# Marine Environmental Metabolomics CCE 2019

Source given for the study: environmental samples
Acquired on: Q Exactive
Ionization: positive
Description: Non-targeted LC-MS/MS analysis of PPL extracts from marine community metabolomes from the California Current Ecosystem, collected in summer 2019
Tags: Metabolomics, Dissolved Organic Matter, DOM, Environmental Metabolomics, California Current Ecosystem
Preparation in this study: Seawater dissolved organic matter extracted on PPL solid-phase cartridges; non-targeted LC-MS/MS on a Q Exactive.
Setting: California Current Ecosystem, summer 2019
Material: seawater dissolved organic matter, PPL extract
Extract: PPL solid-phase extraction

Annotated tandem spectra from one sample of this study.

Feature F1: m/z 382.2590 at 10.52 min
81.071	102	C6H9+
93.071	170	C7H9+
95.086	203	C7H11+
97.065	261	C6H9O+
109.102	99	C8H13+
115.076	179	C6H11O2+
119.086	159	C9H11+
135.081	102	C9H11O+
137.096	999	C9H13O+
149.096	127	C10H13O+
215.143	111
233.154	213	C15H21O2+
251.164	574	C15H23O3+
365.234	124	C21H33O5+ (NH3 lost)
The ion is C21H36NO5+. Estimated probability 0.99.

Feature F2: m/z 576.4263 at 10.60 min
81.071	797	C6H9+
84.045	999	C4H6NO+
85.029	461	C4H5O2+
93.071	463	C7H9+
95.086	819	C7H11+
102.055	599	C4H8NO2+
107.086	489	C8H11+
109.102	542	C8H13+
121.101	455	C9H13+
135.117	456	C10H15+
145.101	491
159.117	935	C12H15+
173.133	473	C13H17+
439.358	491	C30H47O2+
The ion is C34H58NO6+. Estimated probability 0.99.

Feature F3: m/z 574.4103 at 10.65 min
81.071	412	C6H9+
84.045	776	C4H6NO+
85.029	253	C4H5O2+
95.086	510	C7H11+
102.055	374	C4H8NO2+
109.101	305	C8H13+
135.117	253	C10H15+
145.101	525
147.117	266	C11H15+
159.117	999	C12H15+
173.133	353	C13H17+
313.274	668	C19H37O3+
395.331	284	C28H43O+
437.341	440
The ion is C34H56NO6+. Estimated probability 0.99.

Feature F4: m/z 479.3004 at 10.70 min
81.071	299	C6H9+
83.050	287	C5H7O+
93.070	295	C7H9+
95.050	213	C6H7O+
95.086	244	C7H11+
107.086	287	C8H11+
109.102	999	C8H13+
121.101	263	C9H13+
123.117	261	C9H15+
133.101	206
145.101	309
151.112	207	C10H15O+
193.159	381	C13H21O+
443.356	220
The ion is C27H43O7+. Estimated probability 1.00.

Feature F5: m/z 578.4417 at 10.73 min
81.071	28	C6H9+
93.070	23	C7H9+
95.086	42	C7H11+
96.081	25	C6H10N+
156.102	105	C8H14NO2+
252.196	23	C15H26NO2+
284.222	26	C16H30NO3+
294.207	34	C17H28NO3+
312.217	62	C17H30NO4+
500.411	27	C32H54NO3+ (C2H6O3 lost)
524.411	24	C34H54NO3+ (3 H2O lost)
542.421	100	C34H56NO4+ (2 H2O lost)
560.432	167	C34H58NO5+ (H2O lost)
578.442	999	C34H60NO6+ (precursor)
The ion is C34H60NO6+. Estimated probability 0.99.

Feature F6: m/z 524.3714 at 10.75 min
86.097	153	C5H12N+
95.050	95	C6H7O+
95.086	78	C7H11+
102.055	67	C4H8NO2+
104.107	582	C5H14NO+
109.102	56	C8H13+
125.000	65	C2H6O4P+
133.101	63
169.088	69
184.074	999	C5H15NO4P+
471.207	166
489.216	46
506.362	70	C26H53NO6P+ (H2O lost)
524.373	162	C26H55NO7P+ (precursor)
LPC 18:0, C26H54NO7P, [M+H]+; lysophosphatidylcholine by its class-specific fragments.

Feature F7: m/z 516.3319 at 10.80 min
81.071	82	C6H9+
84.045	116	C4H6NO+
85.029	85	C4H5O2+
86.097	138	C5H12N+
93.070	85	C7H9+
95.086	71	C7H11+
102.056	80	C4H8NO2+
107.086	79	C8H11+
119.086	63	C9H11+
125.000	65
135.117	73	C10H15+
147.117	71	C11H15+
159.117	103	C12H15+
184.074	999	C9H12O4+•
The ion is best explained as C30H46NO6+.

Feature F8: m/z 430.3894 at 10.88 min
311.295	999	C20H39O2+
430.389	254	C25H52NO4+ (precursor)
The ion is C25H52NO4+. Class: Fatty Acyls. Estimated probability 0.93.
